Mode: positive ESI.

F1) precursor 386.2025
86.0967 146
87.0443 137 C4H7O2+
89.0598 251 C4H9O2+
103.0392 397 C4H7O3+
103.0762 64 C5H11O2+
109.0647 93 C7H9O+
111.0809 65 C7H11O+
111.9769 65
117.0547 999 C5H9O3+
124.0759 69
131.0705 99 C6H11O3+
133.0857 127 C6H13O3+
161.0812 87 C7H13O4+
176.0921 121 C7H14NO4+
180.9306 73
183.1488 68
233.1161 70
259.0984 76
259.1336 72
273.1426 244
287.0921 75
287.1272 90
291.1232 107
296.1151 66
305.1044 83
305.1384 97
308.1109 64
333.0982 77
350.1254 96
351.1078 283
351.1451 312
354.1170 400
ID: Likely formula C15H28O10 ([M+NH4]+, ion C15H32NO10+). Eluted at 4.2 min.
Ranked candidates for C15H28O10 [M+NH4]+: COC(=O)COCCOCCOCCOCCOCCOCC(=O)O, p=0.25 | other, p=0.75

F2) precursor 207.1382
79.0544 56 C6H7+
81.0700 104 C6H9+
85.0286 999 C4H5O2+
91.0545 81 C7H7+
93.0700 77 C7H9+
95.0492 63 C6H7O+
95.0856 145 C7H11+
105.0700 213 C8H9+
107.0856 149 C8H11+
109.0649 198 C7H9O+ (loss of C6H10O)
109.1014 204 C8H13+ (loss of C5H6O2)
117.0548 96
119.0857 274 C9H11+ (loss of C4H8O2)
121.1013 203 C9H13+ (loss of C4H6O2)
123.0806 196 C8H11O+ (loss of C5H8O)
123.1169 996 C9H15+ (loss of C4H4O2)
125.0599 130 C7H9O2+ (loss of C6H10)
129.0697 57 C10H9+ (loss of C3H10O2)
131.0855 56 C10H11+ (loss of C3H8O2)
133.0650 111 C9H9O+ (loss of C4H10O)
133.1011 103 C10H13+ (loss of C3H6O2)
137.0964 75 C9H13O+ (loss of C4H6O)
145.1014 107 C11H13+ (loss of C2H6O2)
147.0808 176 C10H11O+ (loss of C3H8O)
147.1169 310 C11H15+ (loss of C2H4O2)
149.0964 307 C10H13O+ (loss of C3H6O)
151.0758 94 C9H11O2+ (loss of C4H8)
161.0960 173 C11H13O+ (loss of C2H6O)
161.1324 98 C12H17+ (loss of CH2O2)
163.1116 72 C11H15O+ (loss of C2H4O)
164.0704 81
171.1168 59 C13H15+ (loss of 2 H2O)
179.1070 52 C11H15O2+ (loss of C2H4)
189.0913 57
189.1276 256 C13H17O+ (loss of H2O)
207.1380 948 C13H19O2+ precursor
ID: Ion formula C13H19O2+; adduct and structure open. Eluted at 4.2 min.

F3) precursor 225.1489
79.0546 29
81.0701 111 C6H9+
85.0286 823 C4H5O2+
93.0698 38
95.0491 33
95.0856 59 C7H11+
97.0649 29
99.0441 36
105.0701 47 C8H9+
107.0855 61 C8H11+
109.0648 40 C7H9O+
109.1013 136 C8H13+
119.0856 63 C9H11+
121.0653 34
121.1012 136 C9H13+
123.0805 122 C8H11O+
123.1169 999 C9H15+
125.0599 69 C7H9O2+
133.1012 53 C10H13+ (loss of C3H8O3)
137.0963 58 C9H13O+ (loss of C4H8O2)
147.0804 63 C10H11O+ (loss of C3H10O2)
147.1172 51 C11H15+ (loss of C2H6O3)
149.0963 142 C10H13O+ (loss of C3H8O2)
151.0756 62 C9H11O2+ (loss of C4H10O)
161.0965 43 C11H13O+ (loss of C2H8O2)
161.1325 37
163.1116 36
165.0912 69 C10H13O2+ (loss of C3H8O)
167.1068 29
169.0859 29
179.1063 51 C11H15O2+ (loss of C2H6O)
189.0916 34
189.1278 80 C13H17O+ (loss of 2 H2O)
207.1022 58
207.1382 264 C13H19O2+ (loss of H2O)
225.1455 62
ID: Ion formula C13H21O3+; adduct and structure open. Eluted at 4.2 min.

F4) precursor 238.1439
81.0700 36
87.0441 39
91.0543 14
93.0697 13
95.0490 32
101.0597 79 C5H9O2+
107.0857 16
108.0808 38
119.0854 27
123.0442 13
133.1013 13
136.0757 196 C8H10NO+
137.0598 85 C8H9O2+
137.0834 14
137.0957 14
140.0706 46 C7H10NO2+ (loss of C6H10O)
152.0706 81 C8H10NO2+ (loss of C5H10O)
154.0863 31
161.0958 28
164.0703 120 C9H10NO2+ (loss of C4H10O)
165.0786 37
178.0868 26
178.1226 101 C11H16NO+ (loss of C2H4O2)
179.1064 29
182.0814 999 C9H12NO3+ (loss of C4H8)
185.1199 29
188.1069 40
192.1017 12
196.1328 12
197.1172 70 C11H17O3+ (loss of C2H3N)
202.1227 147 C13H16NO+ (loss of 2 H2O)
203.1306 122 C13H17NO+•
206.0819 24
215.0582 27
220.1336 641 C13H18NO2+ (loss of H2O)
238.1438 690 C13H20NO3+ precursor
ID: Likely formula C13H19NO3 ([M+H]+, ion C13H20NO3+). Eluted at 4.2 min.

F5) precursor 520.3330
87.0442 115 C4H7O2+
89.0598 999 C4H9O2+ from *CCOCCO
103.0389 21
107.0703 26
117.0908 11
131.0702 35 C6H11O3+
133.0860 677 C6H13O3+ from *CCOCCOCCO
175.0967 15 C8H15O4+
177.1123 204 C8H17O4+ from *CCOCCOCCOCCO
221.1387 35 C10H21O5+ from *CCOCCOCCOCCOCCO
283.1747 20
447.3445 23
459.2818 12
503.3064 114 C22H47O12+ (loss of NH3)
ID: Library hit: undecaethylene glycol; C22H46O12; [M+NH4]+; OCCOCCOCCOCCOCCOCCOCCOCCOCCOCCOCCO. Eluted at 4.2 min.

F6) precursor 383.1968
81.0700 16
119.0858 13
121.1015 14
130.0653 24 C9H8N+
133.1014 30 C10H13+
161.0966 43 C11H13O+
179.1069 15
189.0905 13
215.1074 24 C14H15O2+
236.1080 27 C16H14NO+
248.1442 55 C18H18N+
264.1021 43 C17H14NO2+
266.1048 48
273.1118 24 C16H17O4+
276.1393 28 C19H18NO+
282.1125 15
291.1232 14
291.1609 24
294.1485 112 C19H20NO2+ (loss of C3H7NO2)
301.1080 16
305.1035 26
309.1252 36
309.1718 509 C20H23NO2+•
310.1073 112 C18H16NO4+ (loss of C4H11N)
310.1794 15
319.1177 24
320.1642 37 C21H22NO2+ (loss of CH5NO2)
337.1297 14
347.1132 30
347.1814 58
348.1601 57 C22H22NO3+ (loss of H2O + NH3)
351.1529 29
365.1247 40
365.1880 86
366.1705 109 C22H24NO4+ (loss of NH3)
383.1974 999 C22H27N2O4+ precursor
ID: Likely formula C22H26N2O4 ([M+H]+, ion C22H27N2O4+). Eluted at 4.2 min.

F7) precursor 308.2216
96.0806 13
162.0916 21
163.0755 22
189.0481 10
216.1021 11
230.1179 30
244.0964 12
246.2218 186 C17H28N+ (loss of CH2O3)
258.1127 21
264.2321 999 C17H30NO+ (loss of CO2)
276.1228 30
290.1382 48
290.2110 11
308.2213 941 C18H30NO3+ precursor
ID: Best ion formula, uncertain: C18H30NO3+. Eluted at 4.3 min.

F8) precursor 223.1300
79.0544 52 C6H7+
91.0544 40
93.0701 66 C7H9+
95.0494 46 C6H7O+
95.0856 47 C7H11+
97.0649 227 C6H9O+
105.0701 42 C8H9+
107.0857 94 C8H11+
109.0648 42 C7H9O+
109.1014 68 C8H13+
119.0855 55 C9H11+
121.0648 50 C8H9O+
121.1014 95 C9H13+
123.0807 99 C8H11O+
125.0599 247 C7H9O2+ (loss of C6H10O)
131.0857 57 C10H11+ (loss of C3H8O3)
133.1014 30
135.0806 79 C9H11O+ (loss of C4H8O2)
135.1170 95 C10H15+ (loss of C3H4O3)
137.0599 117 C8H9O2+ (loss of C5H10O)
137.0962 36
139.0753 44 C8H11O2+ (loss of C5H8O)
145.1015 117 C11H13+ (loss of C2H6O3)
149.0237 50
149.0601 45 C9H9O2+ (loss of C4H10O)
149.0963 56 C10H13O+ (loss of C3H6O2)
159.1173 175 C12H15+ (loss of CH2O2 + H2O)
163.0757 63 C10H11O2+ (loss of C3H8O)
163.1120 999 C11H15O+ (loss of C2H4O2)
167.0705 964 C9H11O3+ (loss of C4H8)
177.0913 90 C11H13O2+ (loss of C2H6O)
177.1276 305 C12H17O+ (loss of CH2O2)
181.1225 82 C11H17O2+ (loss of C2H2O)
187.1123 48 C13H15O+ (loss of 2 H2O)
205.0859 60
205.1227 459 C13H17O2+ (loss of H2O)
ID: Ion formula C13H19O3+; adduct and structure open. Eluted at 4.3 min.

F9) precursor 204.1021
75.0444 201 C3H7O2+
130.0652 999 C9H8N+ (loss of C3H6O2)
144.0809 12
158.0602 21
173.0837 23
204.1022 574 C12H14NO2+ precursor
ID: Ion formula C12H14NO2+; adduct and structure open. Eluted at 4.3 min.

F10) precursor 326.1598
80.0497 37 C5H6N+
85.0649 40 C5H9O+
95.0859 236 C7H11+
113.0600 196 C6H9O2+
119.0857 39 C9H11+
124.1122 223 C8H14N+
133.1013 54 C10H13+
147.0813 36 C10H11O+
147.1163 32 C11H15+
152.0706 43 C8H10NO2+
161.0965 33 C11H13O+
173.0970 34 C12H13O+
175.1118 135 C12H15O+
189.0901 41
193.1231 102 C12H17O2+
202.1230 49 C13H16NO+
203.1067 157 C13H15O2+
220.1329 43 C13H18NO2+
230.1186 34 C14H16NO2+ (loss of C2H8O4)
234.1143 35
234.1494 34 C14H20NO2+ (loss of C2H4O4)
248.0916 55 C13H14NO4+ (loss of C3H10O2)
248.1289 177 C14H18NO3+ (loss of C2H6O3)
262.0707 116
262.1084 119 C14H16NO4+ (loss of C2H8O2)
266.1386 120 C14H20NO4+ (loss of C2H4O2)
276.1230 107 C15H18NO4+ (loss of CH6O2)
280.1233 47
280.1545 226 C15H22NO4+ (loss of CH2O2)
291.1216 34
294.0998 55
294.1338 106 C15H20NO5+ (loss of CH4O)
308.1143 181
308.1510 149
308.2221 110
326.1617 999 C16H24NO6+ precursor
ID: Likely formula C16H23NO6 ([M+H]+, ion C16H24NO6+). Likely class: Carboxylic acids and derivatives. Eluted at 4.4 min.

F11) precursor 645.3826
84.0445 72 C4H6NO+
86.0966 849 C5H12N+
102.0551 199 C4H8NO2+
127.0868 41 C6H11N2O+
132.1019 79 C6H14NO2+
145.0972 46 C6H13N2O2+
148.1119 39
155.0817 357 C7H11N2O2+
168.0656 57 C8H10NO3+
173.0925 203 C7H13N2O3+
185.1293 41 C9H17N2O2+
185.1651 999 C10H21N2O+
197.1292 228 C10H17N2O2+
203.1030 293 C8H15N2O4+
213.0870 57 C9H13N2O4+
213.1601 772 C11H21N2O2+
231.0979 586 C9H15N2O5+
241.0826 36
243.1338 461 C11H19N2O4+
256.1296 44 C11H18N3O4+
261.1451 205 C11H21N2O5+
268.1654 66 C13H22N3O3+
284.1245 248 C12H18N3O5+
284.1969 171 C14H26N3O3+
286.1760 46 C13H24N3O4+
302.1345 179 C12H20N3O6+
345.9415 41
362.1925 182 C15H28N3O7+
367.2343 230 C18H31N4O4+
385.2477 77
401.2014 55
415.2198 192 C18H31N4O7+
433.2322 78
496.2763 195 C23H38N5O7+
514.2849 150
613.2314 44
ID: Likely formula C29H52N6O10 ([M+H]+, ion C29H53N6O10+). Eluted at 4.4 min.

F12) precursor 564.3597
87.0442 112 C4H7O2+
89.0598 999 C4H9O2+ from *CCOCCO
107.0704 28
117.0912 14 C6H13O2+
131.0704 39 C6H11O3+
133.0860 685 C6H13O3+ from *CCOCCOCCO
175.0968 24 C8H15O4+
177.1124 189 C8H17O4+ from *CCOCCOCCOCCO
221.1385 29 C10H21O5+ from *CCOCCOCCOCCOCCO
283.1747 20
327.2017 12
447.3479 21
547.3333 68 C24H51O13+ (loss of NH3)
ID: [M+NH4]+ of dodecaethylene glycol (C24H50O13); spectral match. OCCOCCOCCOCCOCCOCCOCCOCCOCCOCCOCCOCCO. Eluted at 4.4 min.

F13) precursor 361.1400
136.0757 26
164.0708 40 C9H10NO2+
178.0864 85 C10H12NO2+
185.1080 50 C12H13N2+
199.1238 84 C13H15N2+
200.0946 73
213.1028 60 C13H13N2O+
227.1184 159 C14H15N2O+
228.0895 25
241.0987 42
255.1129 400 C15H15N2O2+
271.1076 38
273.1234 999 C15H17N2O3+ (loss of C3H4O3)
283.1075 393 C16H15N2O3+ (loss of C2H6O3)
287.1358 10
297.1200 32
301.1180 477 C16H17N2O4+ (loss of C2H4O2)
315.1332 126 C17H19N2O4+ (loss of CH2O2)
325.1183 19
333.1444 167 C17H21N2O5+ (loss of CO)
343.1279 132
361.1384 377 C18H21N2O6+ precursor
ID: Likely formula C18H20N2O6 ([M+H]+, ion C18H21N2O6+). Eluted at 4.4 min.
Ranked candidates for C18H20N2O6 [M+H]+: CC1=C(CCC(=O)O)C(=Cc2[nH]c(C=O)c(C)c2CCC(=O)O)NC1=O (in silico), p=0.09 | Cc1c(-c2[nH]c(C=O)c(CCC(=O)O)c2C)[nH]c(C=O)c1CCC(=O)O (in silico), p=0.03 | Cc1c(C=O)[nH]c(-c2[nH]c(C=O)c(C)c2CCC(=O)O)c1CCC(=O)O (in silico), p=0.03 | other, p=0.85

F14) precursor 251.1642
95.0493 999 C6H7O+
97.0649 128 C6H9O+
99.0442 66 C5H7O2+
105.0702 74 C8H9+
107.0858 63 C8H11+
109.0650 57 C7H9O+
109.1012 52 C8H13+
117.0910 193 C6H13O2+
119.0860 66 C9H11+
121.1016 80 C9H13+
123.0804 126 C8H11O+
131.0860 94 C10H11+
133.0649 61 C9H9O+
133.1012 52 C10H13+
135.0807 62 C9H11O+
137.0962 73 C9H13O+
145.1015 89 C11H13+
149.0963 216 C10H13O+
151.0756 569 C9H11O2+
159.0809 59
159.1173 55 C12H15+ (loss of C3H8O3)
163.0753 52 C10H11O2+ (loss of C5H12O)
163.1122 79 C11H15O+ (loss of C4H8O2)
173.0963 72 C12H13O+ (loss of C3H10O2)
175.1123 53 C12H15O+ (loss of C3H8O2)
177.0913 335 C11H13O2+ (loss of C4H10O)
187.1119 58 C13H15O+ (loss of C2H8O2)
189.1275 154 C13H17O+ (loss of C2H6O2)
191.1069 60 C12H15O2+ (loss of C3H8O)
195.1016 66 C11H15O3+ (loss of C4H8)
205.1223 103 C13H17O2+ (loss of C2H6O)
207.1378 139 C13H19O2+ (loss of C2H4O)
215.1439 52 C15H19O+ (loss of 2 H2O)
233.1161 111
233.1534 299 C15H21O2+ (loss of H2O)
251.1642 374 C15H23O3+ precursor
ID: Ion formula C15H23O3+; adduct and structure open. Eluted at 4.4 min.

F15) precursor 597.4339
100.0758 23
100.1121 166 C6H14N+
111.0442 82 C6H7O2+
112.0757 22
128.0709 128 C6H10NO2+
140.0708 37
182.1542 206 C11H20NO+
209.1655 236 C12H21N2O+
210.1492 999 C12H20NO2+
226.1917 35
227.1757 157 C12H23N2O2+
228.1601 94 C12H22NO3+
244.2029 114 C12H26N3O2+
309.2542 29
326.2796 31
336.2287 131 C18H30N3O3+
337.2130 222 C18H29N2O4+
354.2401 157
435.3322 25
436.3188 24
453.3441 100 C24H45N4O4+
470.3718 127
562.3973 31
563.3851 26
576.8152 19
579.4248 92 C30H55N6O5+ (loss of H2O)
580.4086 353 C30H54N5O6+ (loss of NH3)
597.4351 605 C30H57N6O6+ precursor
ID: Likely formula C30H56N6O6 ([M+H]+, ion C30H57N6O6+). Eluted at 4.5 min.
Ranked candidates for C30H56N6O6 [M+H]+: NC(=O)CCCCC(=O)NCCCCCCNC(=O)CCCCC(=O)NCCCCCCNC(=O)CCCCC(N)=O (in silico), p=0.14 | other, p=0.86

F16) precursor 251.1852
81.0701 86 C6H9+
93.0700 46 C7H9+
95.0493 277 C6H7O+
99.0804 79 C6H11O+
105.0701 123 C8H9+
107.0856 101 C8H11+
109.0650 42 C7H9O+
111.0443 44 C6H7O2+
117.0699 43 C9H9+
117.0911 999 C6H13O2+
119.0856 104 C9H11+
121.0651 46 C8H9O+
121.1013 594 C9H13+
123.0806 50 C8H11O+
123.1169 195 C9H15+
133.1015 99 C10H13+
145.1015 130
147.0808 49
149.0600 48
149.0962 117 C10H13O+
151.0758 53
159.0811 119
161.0962 77
163.0757 125
173.0963 98
175.1332 143 C9H19O3+ (loss of C3H8O2)
177.0912 126
187.1125 118
191.1071 118
205.0858 92
205.1225 119
215.1437 90
233.0794 43
233.1181 137
233.1530 43
251.1866 261 C12H27O5+ precursor
ID: Likely formula C12H26O5 ([M+H]+, ion C12H27O5+). Eluted at 4.5 min.

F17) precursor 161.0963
91.0543 131 C7H7+ (loss of C4H6O)
93.0698 28
105.0700 436 C8H9+ (loss of C3H4O)
115.0543 15
117.0699 15
118.0778 11
119.0495 11
119.0857 50 C9H11+ (loss of C2H2O)
128.0620 19
131.0857 63 C10H11+ (loss of CH2O)
133.0653 33
133.1013 999 C10H13+ (loss of CO)
143.0856 45 C11H11+ (loss of H2O)
146.0728 48
161.0963 522 C11H13O+ precursor
ID: Ion formula C11H13O+; adduct and structure open. Possibly formed in the source. Eluted at 4.5 min.

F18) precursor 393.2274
93.0700 15
107.0856 53 C8H11+
133.1013 48 C10H13+
135.1169 139 C10H15+
161.0964 56 C11H13O+
179.1069 251 C11H15O2+
197.1174 999 C11H17O3+
ID: Ion formula C22H33O6+; adduct and structure open. Eluted at 4.5 min.

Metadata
Source: Pseudo-nitzschia galaxiae
MS platform: Q-Exactive
Study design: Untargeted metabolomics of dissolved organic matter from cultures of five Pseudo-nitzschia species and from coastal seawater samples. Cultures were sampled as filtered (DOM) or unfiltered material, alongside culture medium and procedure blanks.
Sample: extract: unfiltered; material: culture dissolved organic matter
Title: Pseudonitzschia Metabolomes
